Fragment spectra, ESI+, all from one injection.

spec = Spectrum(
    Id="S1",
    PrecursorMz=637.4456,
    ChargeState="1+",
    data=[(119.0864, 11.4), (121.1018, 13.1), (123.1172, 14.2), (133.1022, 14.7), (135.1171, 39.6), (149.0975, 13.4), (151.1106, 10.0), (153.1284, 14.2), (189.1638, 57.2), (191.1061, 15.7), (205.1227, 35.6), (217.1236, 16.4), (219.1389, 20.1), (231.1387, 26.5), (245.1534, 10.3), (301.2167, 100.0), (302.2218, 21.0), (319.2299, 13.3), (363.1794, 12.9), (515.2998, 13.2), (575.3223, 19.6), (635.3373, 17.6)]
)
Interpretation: Composition C40H61O6+; not identified further. (p = 0.99). Elutes at 6.6 min.
Fragment ions: m/z 301.2167 C20H29O2+; m/z 245.1534 C16H21O2+; m/z 231.1387 C15H19O2+; m/z 219.1389 C14H19O2+; m/z 217.1236 C14H17O2+; m/z 205.1227 C13H17O2+; m/z 189.1638 C14H21+; m/z 149.0975 C10H13O+; m/z 119.0864 C9H11+

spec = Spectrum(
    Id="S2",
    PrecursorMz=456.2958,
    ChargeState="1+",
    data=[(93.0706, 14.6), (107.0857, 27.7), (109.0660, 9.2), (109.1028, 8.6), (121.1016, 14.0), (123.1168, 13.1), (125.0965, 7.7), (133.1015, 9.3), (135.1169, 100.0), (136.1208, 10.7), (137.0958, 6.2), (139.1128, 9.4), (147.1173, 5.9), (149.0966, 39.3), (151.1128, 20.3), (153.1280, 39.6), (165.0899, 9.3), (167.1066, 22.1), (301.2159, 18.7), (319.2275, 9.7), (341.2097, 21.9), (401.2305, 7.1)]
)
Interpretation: Ion C24H42NO7+, likely [M+NH4]+ of C24H38O7; structure open. (p = 0.96). Elutes at 6.6 min.
Fragment ions: m/z 319.2275 C20H31O3+; m/z 167.1066 C10H15O2+; m/z 149.0966 C10H13O+; m/z 147.1173 C11H15+; m/z 139.1128 C9H15O+; m/z 137.0958 C9H13O+; m/z 125.0965 C8H13O+; m/z 109.0660 C7H9O+; m/z 107.0857 C8H11+; m/z 93.0706 C7H9+

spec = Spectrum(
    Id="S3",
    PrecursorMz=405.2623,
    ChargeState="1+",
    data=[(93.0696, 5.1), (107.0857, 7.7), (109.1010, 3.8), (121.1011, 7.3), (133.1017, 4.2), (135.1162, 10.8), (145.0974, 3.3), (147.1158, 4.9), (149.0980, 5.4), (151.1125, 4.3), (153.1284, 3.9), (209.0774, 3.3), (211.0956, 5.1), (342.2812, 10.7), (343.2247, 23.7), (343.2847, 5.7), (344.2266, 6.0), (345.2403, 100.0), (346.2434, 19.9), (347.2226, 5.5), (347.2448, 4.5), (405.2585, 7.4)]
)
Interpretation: Ion C22H38NaO5+, likely [M+Na]+ of C22H38O5; structure open. Likely class: Prenol lipids. (p = 0.93). Elutes at 6.6 min.
Fragment ions: m/z 405.2585 precursor; m/z 345.2403 C20H34NaO3+ (C2H4O2 lost); m/z 343.2247 C20H32NaO3+ (C2H6O2 lost); m/z 211.0956 C9H16NaO4+; m/z 107.0857 C8H11+; m/z 93.0696 C7H9+

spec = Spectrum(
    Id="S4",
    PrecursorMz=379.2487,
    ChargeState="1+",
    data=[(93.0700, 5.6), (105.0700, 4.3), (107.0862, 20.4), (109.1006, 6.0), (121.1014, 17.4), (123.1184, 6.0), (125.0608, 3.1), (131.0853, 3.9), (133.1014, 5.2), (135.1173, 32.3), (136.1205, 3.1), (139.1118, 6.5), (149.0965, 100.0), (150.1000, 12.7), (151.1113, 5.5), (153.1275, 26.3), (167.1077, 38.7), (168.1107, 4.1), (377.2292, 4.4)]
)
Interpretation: Composition C22H35O5+; not identified further. (p = 1.00). Elutes at 6.7 min.
Fragment ions: m/z 167.1077 C10H15O2+; m/z 149.0965 C10H13O+; m/z 139.1118 C9H15O+; m/z 109.1006 C8H13+; m/z 107.0862 C8H11+; m/z 105.0700 C8H9+; m/z 93.0700 C7H9+

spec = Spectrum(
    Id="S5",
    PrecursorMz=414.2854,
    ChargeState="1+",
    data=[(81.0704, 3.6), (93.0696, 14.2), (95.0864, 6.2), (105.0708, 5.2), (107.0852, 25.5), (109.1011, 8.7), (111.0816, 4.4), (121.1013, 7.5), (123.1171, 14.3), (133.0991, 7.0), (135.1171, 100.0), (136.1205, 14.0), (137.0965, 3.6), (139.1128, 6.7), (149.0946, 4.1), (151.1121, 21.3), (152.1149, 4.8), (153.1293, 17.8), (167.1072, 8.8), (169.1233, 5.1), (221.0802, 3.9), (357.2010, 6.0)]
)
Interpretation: Ion C22H40NO6+, likely [M+NH4]+ of C22H36O6; structure open. (p = 0.91). Elutes at 7.0 min.
Fragment ions: m/z 169.1233 C10H17O2+; m/z 167.1072 C10H15O2+; m/z 139.1128 C9H15O+; m/z 111.0816 C7H11O+; m/z 109.1011 C8H13+; m/z 107.0852 C8H11+; m/z 105.0708 C8H9+; m/z 95.0864 C7H11+; m/z 93.0696 C7H9+

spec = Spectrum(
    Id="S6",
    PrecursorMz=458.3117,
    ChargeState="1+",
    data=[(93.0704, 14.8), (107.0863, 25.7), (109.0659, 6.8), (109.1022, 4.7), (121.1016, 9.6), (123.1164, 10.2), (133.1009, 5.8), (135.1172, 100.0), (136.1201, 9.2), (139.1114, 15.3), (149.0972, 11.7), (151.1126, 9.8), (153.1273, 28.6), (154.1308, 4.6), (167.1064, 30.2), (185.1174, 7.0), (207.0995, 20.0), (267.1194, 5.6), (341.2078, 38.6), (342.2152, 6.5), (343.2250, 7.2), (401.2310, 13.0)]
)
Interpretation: Ion C24H44NO7+, likely [M+NH4]+ of C24H40O7; structure open. (p = 0.94). Elutes at 7.0 min.
Fragment ions: m/z 185.1174 C10H17O3+; m/z 167.1064 C10H15O2+; m/z 149.0972 C10H13O+; m/z 139.1114 C9H15O+; m/z 109.1022 C8H13+; m/z 109.0659 C7H9O+; m/z 107.0863 C8H11+; m/z 93.0704 C7H9+

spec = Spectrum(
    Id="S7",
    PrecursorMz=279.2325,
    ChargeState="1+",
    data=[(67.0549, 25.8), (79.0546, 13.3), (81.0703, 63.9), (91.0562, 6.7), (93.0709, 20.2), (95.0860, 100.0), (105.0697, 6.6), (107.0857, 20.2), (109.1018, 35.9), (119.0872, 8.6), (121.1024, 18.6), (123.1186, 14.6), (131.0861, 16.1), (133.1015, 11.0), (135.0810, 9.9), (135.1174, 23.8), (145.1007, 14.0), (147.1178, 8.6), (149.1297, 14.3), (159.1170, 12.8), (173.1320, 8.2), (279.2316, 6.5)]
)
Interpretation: Composition C18H31O2+; not identified further. Likely class: Fatty Acyls. (p = 1.00). Elutes at 7.1 min.
Fragment ions: m/z 279.2316 precursor; m/z 147.1178 C11H15+; m/z 145.1007 C11H13+; m/z 135.0810 C9H11O+; m/z 131.0861 C10H11+; m/z 109.1018 C8H13+; m/z 107.0857 C8H11+; m/z 105.0697 C8H9+; m/z 95.0860 C7H11+; m/z 93.0709 C7H9+; m/z 81.0703 C6H9+; m/z 79.0546 C6H7+; m/z 67.0549 C5H7+

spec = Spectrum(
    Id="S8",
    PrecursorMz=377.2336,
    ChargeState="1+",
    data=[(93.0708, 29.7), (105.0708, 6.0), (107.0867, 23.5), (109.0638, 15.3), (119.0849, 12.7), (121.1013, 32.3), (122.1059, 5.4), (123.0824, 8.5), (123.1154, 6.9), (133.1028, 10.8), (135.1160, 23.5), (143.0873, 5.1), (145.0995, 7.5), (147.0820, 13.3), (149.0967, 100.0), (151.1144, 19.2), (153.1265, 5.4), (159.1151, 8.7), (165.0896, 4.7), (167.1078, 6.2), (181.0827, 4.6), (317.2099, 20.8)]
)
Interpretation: Composition C22H33O5+; not identified further. (p = 0.99). Elutes at 7.2 min.
Fragment ions: m/z 167.1078 C10H15O2+; m/z 149.0967 C10H13O+; m/z 119.0849 C9H11+; m/z 107.0867 C8H11+; m/z 105.0708 C8H9+; m/z 93.0708 C7H9+

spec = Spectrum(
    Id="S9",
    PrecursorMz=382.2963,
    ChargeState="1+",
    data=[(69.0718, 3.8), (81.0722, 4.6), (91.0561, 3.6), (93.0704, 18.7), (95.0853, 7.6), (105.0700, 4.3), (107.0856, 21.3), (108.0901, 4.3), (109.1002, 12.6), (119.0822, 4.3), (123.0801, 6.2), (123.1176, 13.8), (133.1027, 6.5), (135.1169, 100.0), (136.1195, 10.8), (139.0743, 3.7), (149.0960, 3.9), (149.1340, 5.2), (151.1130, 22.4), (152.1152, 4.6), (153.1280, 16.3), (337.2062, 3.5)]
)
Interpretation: Ion C22H40NO4+, likely [M+NH4]+ of C22H36O4; structure open. (p = 0.94). Elutes at 7.4 min.
Fragment ions: m/z 123.0801 C8H11O+; m/z 107.0856 C8H11+; m/z 105.0700 C8H9+; m/z 95.0853 C7H11+; m/z 93.0704 C7H9+

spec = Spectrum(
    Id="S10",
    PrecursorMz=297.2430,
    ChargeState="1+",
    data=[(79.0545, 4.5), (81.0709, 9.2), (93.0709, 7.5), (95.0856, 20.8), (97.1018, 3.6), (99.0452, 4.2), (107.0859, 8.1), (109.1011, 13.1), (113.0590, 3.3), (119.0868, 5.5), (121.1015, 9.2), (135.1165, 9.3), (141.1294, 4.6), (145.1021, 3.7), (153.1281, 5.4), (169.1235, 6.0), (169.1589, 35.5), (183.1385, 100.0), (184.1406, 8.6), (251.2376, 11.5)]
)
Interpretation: Composition C18H33O3+; not identified further. (p = 0.99). Elutes at 7.6 min.
Fragment ions: m/z 251.2376 C17H31O+ (CH2O2 lost); m/z 183.1385 C11H19O2+; m/z 169.1589 C11H21O+; m/z 169.1235 C10H17O2+; m/z 119.0868 C9H11+; m/z 109.1011 C8H13+; m/z 107.0859 C8H11+; m/z 99.0452 C5H7O2+; m/z 95.0856 C7H11+; m/z 93.0709 C7H9+; m/z 81.0709 C6H9+; m/z 79.0545 C6H7+

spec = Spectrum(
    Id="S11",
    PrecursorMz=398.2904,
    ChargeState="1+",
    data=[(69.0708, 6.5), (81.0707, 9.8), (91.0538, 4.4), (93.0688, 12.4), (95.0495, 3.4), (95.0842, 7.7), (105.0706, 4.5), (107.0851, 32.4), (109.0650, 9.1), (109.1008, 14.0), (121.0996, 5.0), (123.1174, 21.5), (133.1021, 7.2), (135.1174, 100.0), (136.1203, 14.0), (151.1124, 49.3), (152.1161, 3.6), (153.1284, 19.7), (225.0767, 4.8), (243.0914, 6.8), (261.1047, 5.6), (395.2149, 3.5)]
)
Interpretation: Ion C22H40NO5+, likely [M+NH4]+ of C22H36O5; structure open. Likely class: Prenol lipids. (p = 0.95). Elutes at 7.6 min.
Fragment ions: m/z 109.1008 C8H13+; m/z 109.0650 C7H9O+; m/z 107.0851 C8H11+; m/z 105.0706 C8H9+; m/z 91.0538 C7H7+; m/z 81.0707 C6H9+; m/z 69.0708 C5H9+

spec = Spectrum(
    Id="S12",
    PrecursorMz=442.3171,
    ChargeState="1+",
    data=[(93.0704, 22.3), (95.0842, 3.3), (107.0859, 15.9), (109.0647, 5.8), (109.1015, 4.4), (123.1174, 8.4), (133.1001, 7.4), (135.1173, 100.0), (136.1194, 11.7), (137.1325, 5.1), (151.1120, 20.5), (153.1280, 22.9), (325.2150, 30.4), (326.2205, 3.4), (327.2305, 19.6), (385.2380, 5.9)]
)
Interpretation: Ion C24H44NO6+, likely [M+NH4]+ of C24H40O6; structure open. Likely class: Prenol lipids. (p = 0.97). Elutes at 7.6 min.
Fragment ions: m/z 137.1325 C10H17+; m/z 109.1015 C8H13+; m/z 109.0647 C7H9O+; m/z 107.0859 C8H11+; m/z 93.0704 C7H9+

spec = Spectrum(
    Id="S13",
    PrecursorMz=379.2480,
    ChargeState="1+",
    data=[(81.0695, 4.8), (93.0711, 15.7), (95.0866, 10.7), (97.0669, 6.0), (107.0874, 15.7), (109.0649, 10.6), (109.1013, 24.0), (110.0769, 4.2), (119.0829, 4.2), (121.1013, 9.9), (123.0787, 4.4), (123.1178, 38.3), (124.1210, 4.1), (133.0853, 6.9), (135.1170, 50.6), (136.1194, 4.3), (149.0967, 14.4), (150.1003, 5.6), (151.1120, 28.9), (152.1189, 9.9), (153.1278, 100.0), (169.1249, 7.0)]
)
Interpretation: Composition C22H35O5+; not identified further. Likely class: Prenol lipids. (p = 0.98). Elutes at 7.8 min.
Fragment ions: m/z 149.0967 C10H13O+; m/z 109.1013 C8H13+; m/z 109.0649 C7H9O+; m/z 95.0866 C7H11+; m/z 93.0711 C7H9+; m/z 81.0695 C6H9+

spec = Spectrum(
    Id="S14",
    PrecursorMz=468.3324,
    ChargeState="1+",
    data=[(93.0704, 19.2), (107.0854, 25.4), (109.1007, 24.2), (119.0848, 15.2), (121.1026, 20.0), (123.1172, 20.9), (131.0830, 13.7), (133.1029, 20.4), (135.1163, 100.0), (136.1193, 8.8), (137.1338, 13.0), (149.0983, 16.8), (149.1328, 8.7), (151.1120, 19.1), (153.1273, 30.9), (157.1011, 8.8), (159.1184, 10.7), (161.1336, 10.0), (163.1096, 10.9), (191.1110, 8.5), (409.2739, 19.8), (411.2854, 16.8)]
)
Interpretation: Composition C26H46NO6+; not identified further. (p = 0.98). Elutes at 7.8 min.
Fragment ions: m/z 161.1336 C12H17+; m/z 157.1011 C12H13+; m/z 149.1328 C11H17+; m/z 137.1338 C10H17+; m/z 109.1007 C8H13+; m/z 107.0854 C8H11+; m/z 93.0704 C7H9+

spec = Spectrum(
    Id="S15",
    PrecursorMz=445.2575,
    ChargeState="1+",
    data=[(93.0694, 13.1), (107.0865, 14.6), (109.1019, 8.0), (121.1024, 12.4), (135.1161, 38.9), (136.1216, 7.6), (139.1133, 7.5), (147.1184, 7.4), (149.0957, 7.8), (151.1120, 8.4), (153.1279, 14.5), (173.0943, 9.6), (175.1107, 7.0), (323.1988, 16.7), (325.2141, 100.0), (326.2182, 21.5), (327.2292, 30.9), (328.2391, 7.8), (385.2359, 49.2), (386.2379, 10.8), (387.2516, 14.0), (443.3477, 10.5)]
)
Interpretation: Ion C24H38NaO6+, likely [M+Na]+ of C24H38O6; structure open. Likely class: Prenol lipids. (p = 0.93). Elutes at 7.8 min.
Fragment ions: m/z 387.2516 C22H36NaO4+ (C2H2O2 lost); m/z 385.2359 C22H34NaO4+ (C2H4O2 lost); m/z 327.2292 C20H32NaO2+; m/z 325.2141 C20H30NaO2+; m/z 323.1988 C20H28NaO2+; m/z 175.1107 C10H16NaO+; m/z 173.0943 C10H14NaO+; m/z 149.0957 C10H13O+; m/z 109.1019 C8H13+; m/z 107.0865 C8H11+; m/z 93.0694 C7H9+

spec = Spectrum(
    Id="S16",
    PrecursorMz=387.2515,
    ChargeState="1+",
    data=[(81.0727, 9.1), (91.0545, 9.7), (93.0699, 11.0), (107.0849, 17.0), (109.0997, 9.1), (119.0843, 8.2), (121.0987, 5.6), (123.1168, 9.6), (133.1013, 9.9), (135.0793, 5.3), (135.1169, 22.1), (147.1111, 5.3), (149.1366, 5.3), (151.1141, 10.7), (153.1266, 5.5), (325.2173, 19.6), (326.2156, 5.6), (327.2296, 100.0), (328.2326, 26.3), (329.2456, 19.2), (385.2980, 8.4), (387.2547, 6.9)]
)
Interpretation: Ion C22H36NaO4+, likely [M+Na]+ of C22H36O4; structure open. Likely class: Prenol lipids. (p = 0.92). Elutes at 7.8 min.
Fragment ions: m/z 387.2547 precursor; m/z 329.2456 C20H34NaO2+ (C2H2O2 lost); m/z 327.2296 C20H32NaO2+ (C2H4O2 lost); m/z 135.0793 C7H12NaO+; m/z 107.0849 C8H11+; m/z 93.0699 C7H9+; m/z 91.0545 C7H7+

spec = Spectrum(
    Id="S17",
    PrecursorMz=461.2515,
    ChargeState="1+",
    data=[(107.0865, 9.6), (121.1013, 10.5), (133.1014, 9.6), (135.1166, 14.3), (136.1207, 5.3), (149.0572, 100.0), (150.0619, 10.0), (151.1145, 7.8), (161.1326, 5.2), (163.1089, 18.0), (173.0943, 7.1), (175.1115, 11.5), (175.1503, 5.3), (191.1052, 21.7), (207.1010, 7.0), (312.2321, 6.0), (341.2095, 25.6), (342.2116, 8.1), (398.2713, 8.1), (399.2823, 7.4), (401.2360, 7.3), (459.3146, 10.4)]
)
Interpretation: Ion C24H38NaO7+, likely [M+Na]+ of C24H38O7; structure open. (p = 0.90). Elutes at 7.9 min.
Fragment ions: m/z 341.2095 C20H30NaO3+; m/z 191.1052 C10H16NaO2+; m/z 175.1115 C12H15O+; m/z 173.0943 C10H14NaO+; m/z 163.1089 C9H16NaO+; m/z 161.1326 C12H17+; m/z 149.0572 C7H10NaO2+; m/z 107.0865 C8H11+

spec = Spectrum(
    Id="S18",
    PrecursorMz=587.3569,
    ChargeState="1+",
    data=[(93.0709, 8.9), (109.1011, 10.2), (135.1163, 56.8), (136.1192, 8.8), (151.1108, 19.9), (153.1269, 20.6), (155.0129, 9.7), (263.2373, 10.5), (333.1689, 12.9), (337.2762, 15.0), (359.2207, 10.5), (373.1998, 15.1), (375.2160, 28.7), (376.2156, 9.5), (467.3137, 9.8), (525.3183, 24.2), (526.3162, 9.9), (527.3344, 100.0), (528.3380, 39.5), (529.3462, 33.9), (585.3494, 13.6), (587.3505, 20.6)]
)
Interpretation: Composition C32H52NaO8+; not identified further. (p = 0.95). Elutes at 7.9 min.
Fragment ions: m/z 587.3505 precursor; m/z 527.3344 C30H48NaO6+ (C2H4O2 lost); m/z 525.3183 C30H46NaO6+ (C2H6O2 lost); m/z 467.3137 C28H44NaO4+; m/z 373.1998 C20H30NaO5+; m/z 359.2207 C20H32NaO4+; m/z 337.2762 C21H37O3+; m/z 333.1689 C17H26NaO5+; m/z 263.2373 C18H31O+; m/z 109.1011 C8H13+; m/z 93.0709 C7H9+

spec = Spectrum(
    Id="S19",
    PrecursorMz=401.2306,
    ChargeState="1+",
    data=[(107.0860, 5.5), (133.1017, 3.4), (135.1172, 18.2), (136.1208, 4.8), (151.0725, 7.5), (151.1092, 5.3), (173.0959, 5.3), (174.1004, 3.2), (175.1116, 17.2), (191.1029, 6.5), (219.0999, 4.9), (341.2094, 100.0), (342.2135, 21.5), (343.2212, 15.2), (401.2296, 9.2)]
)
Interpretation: Ion C22H34NaO5+, likely [M+Na]+ of C22H34O5; structure open. (p = 0.96). Elutes at 8.0 min.
Fragment ions: m/z 401.2296 precursor; m/z 341.2094 C20H30NaO3+ (C2H4O2 lost); m/z 219.0999 C11H16NaO3+; m/z 175.1116 C12H15O+; m/z 173.0959 C12H13O+; m/z 151.0725 C7H12NaO2+; m/z 107.0860 C8H11+

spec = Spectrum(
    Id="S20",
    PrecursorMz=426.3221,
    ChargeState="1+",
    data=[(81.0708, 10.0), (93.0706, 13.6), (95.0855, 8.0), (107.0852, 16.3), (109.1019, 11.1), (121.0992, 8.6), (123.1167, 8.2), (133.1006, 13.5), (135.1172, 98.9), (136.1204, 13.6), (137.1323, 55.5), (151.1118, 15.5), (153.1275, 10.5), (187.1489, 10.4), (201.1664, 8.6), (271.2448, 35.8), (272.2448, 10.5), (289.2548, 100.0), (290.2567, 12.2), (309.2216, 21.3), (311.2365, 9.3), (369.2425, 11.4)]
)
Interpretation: Ion C24H44NO5+, likely [M+NH4]+ of C24H40O5; structure open. (p = 0.97). Elutes at 8.2 min.
Fragment ions: m/z 311.2365 C22H31O+; m/z 309.2216 C22H29O+; m/z 289.2548 C20H33O+; m/z 187.1489 C14H19+; m/z 137.1323 C10H17+; m/z 109.1019 C8H13+; m/z 107.0852 C8H11+; m/z 95.0855 C7H11+; m/z 93.0706 C7H9+; m/z 81.0708 C6H9+

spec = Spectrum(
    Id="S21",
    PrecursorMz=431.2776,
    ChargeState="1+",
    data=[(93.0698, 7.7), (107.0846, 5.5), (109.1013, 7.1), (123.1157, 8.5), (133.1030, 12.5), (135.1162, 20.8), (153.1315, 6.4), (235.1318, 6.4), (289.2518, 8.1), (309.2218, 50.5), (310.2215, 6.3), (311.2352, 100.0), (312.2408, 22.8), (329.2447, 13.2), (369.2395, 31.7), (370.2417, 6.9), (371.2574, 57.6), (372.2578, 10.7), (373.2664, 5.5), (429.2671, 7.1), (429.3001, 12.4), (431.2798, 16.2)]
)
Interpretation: Ion C24H40NaO5+, likely [M+Na]+ of C24H40O5; structure open. (p = 0.96). Elutes at 8.2 min.
Fragment ions: m/z 431.2798 precursor; m/z 371.2574 C22H36NaO3+ (C2H4O2 lost); m/z 369.2395 C22H34NaO3+ (C2H6O2 lost); m/z 329.2447 C20H34NaO2+; m/z 311.2352 C20H32NaO+; m/z 309.2218 C22H29O+; m/z 289.2518 C18H34NaO+; m/z 235.1318 C12H20NaO3+; m/z 109.1013 C8H13+; m/z 93.0698 C7H9+

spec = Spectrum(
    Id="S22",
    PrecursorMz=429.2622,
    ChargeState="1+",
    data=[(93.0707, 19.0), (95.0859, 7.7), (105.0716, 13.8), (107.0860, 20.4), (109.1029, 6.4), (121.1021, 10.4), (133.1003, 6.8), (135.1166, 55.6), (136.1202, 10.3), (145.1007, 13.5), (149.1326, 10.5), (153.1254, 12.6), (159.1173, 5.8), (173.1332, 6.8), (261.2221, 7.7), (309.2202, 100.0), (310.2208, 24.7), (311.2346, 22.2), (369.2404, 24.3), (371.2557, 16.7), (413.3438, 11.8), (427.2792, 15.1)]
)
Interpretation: Ion C24H38NaO5+, likely [M+Na]+ of C24H38O5; structure open. Likely class: Prenol lipids. (p = 0.95). Elutes at 8.3 min.
Fragment ions: m/z 371.2557 C22H36NaO3+ (C2H2O2 lost); m/z 369.2404 C22H34NaO3+ (C2H4O2 lost); m/z 311.2346 C20H32NaO+; m/z 309.2202 C20H30NaO+; m/z 261.2221 C18H29O+; m/z 173.1332 C13H17+; m/z 159.1173 C12H15+; m/z 149.1326 C11H17+; m/z 145.1007 C11H13+; m/z 107.0860 C8H11+; m/z 95.0859 C7H11+; m/z 93.0707 C7H9+

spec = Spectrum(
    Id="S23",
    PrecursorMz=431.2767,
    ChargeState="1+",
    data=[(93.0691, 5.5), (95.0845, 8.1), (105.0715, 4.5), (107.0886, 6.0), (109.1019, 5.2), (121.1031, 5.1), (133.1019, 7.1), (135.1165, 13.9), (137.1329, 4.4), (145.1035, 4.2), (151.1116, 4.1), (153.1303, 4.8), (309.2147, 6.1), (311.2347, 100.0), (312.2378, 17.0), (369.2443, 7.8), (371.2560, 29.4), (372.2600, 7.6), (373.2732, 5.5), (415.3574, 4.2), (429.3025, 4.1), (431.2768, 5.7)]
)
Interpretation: Ion C24H40NaO5+, likely [M+Na]+ of C24H40O5; structure open. (p = 0.91). Elutes at 8.6 min.
Fragment ions: m/z 431.2768 precursor; m/z 371.2560 C22H36NaO3+ (C2H4O2 lost); m/z 311.2347 C20H32NaO+; m/z 137.1329 C10H17+; m/z 109.1019 C8H13+

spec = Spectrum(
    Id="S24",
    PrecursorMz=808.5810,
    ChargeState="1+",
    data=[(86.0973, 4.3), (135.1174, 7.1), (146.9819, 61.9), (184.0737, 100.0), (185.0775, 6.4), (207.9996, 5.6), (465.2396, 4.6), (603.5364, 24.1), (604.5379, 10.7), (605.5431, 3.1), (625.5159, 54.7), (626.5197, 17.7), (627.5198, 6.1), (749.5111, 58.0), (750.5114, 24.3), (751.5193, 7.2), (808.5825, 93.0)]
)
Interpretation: C44H84NNaO8P+ fits the precursor and fragments; [M+Na]+ of C44H84NO8P. Structure not assigned. Elutes at 9.3 min.
Fragment ions: m/z 808.5825 precursor; m/z 749.5111 C41H75NaO8P+ (C3H9N lost); m/z 465.2396 C23H39NaO6P+; m/z 207.9996 C3H8NNaO6P+; m/z 146.9819 C2H5NaO4P+; m/z 86.0973 C5H12N+

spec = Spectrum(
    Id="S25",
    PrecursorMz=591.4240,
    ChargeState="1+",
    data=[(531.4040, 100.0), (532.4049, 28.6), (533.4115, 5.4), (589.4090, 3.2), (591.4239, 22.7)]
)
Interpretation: Composition C33H60NaO7+; not identified further. Likely class: Prenol lipids. (p = 0.97). Elutes at 9.6 min.
Fragment ions: m/z 591.4239 precursor; m/z 531.4040 C31H56NaO5+ (C2H4O2 lost)

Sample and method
Source given for the study: food metagenome
Acquired on: maXis
Extract: ethanol-water (19:1)
Food category: food_source_plant
Material: Cardamom_dried
Method: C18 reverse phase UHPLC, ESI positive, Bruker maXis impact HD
Setting: solid material, frozen
Project: GFOP - Food - Beverage - Data set 1
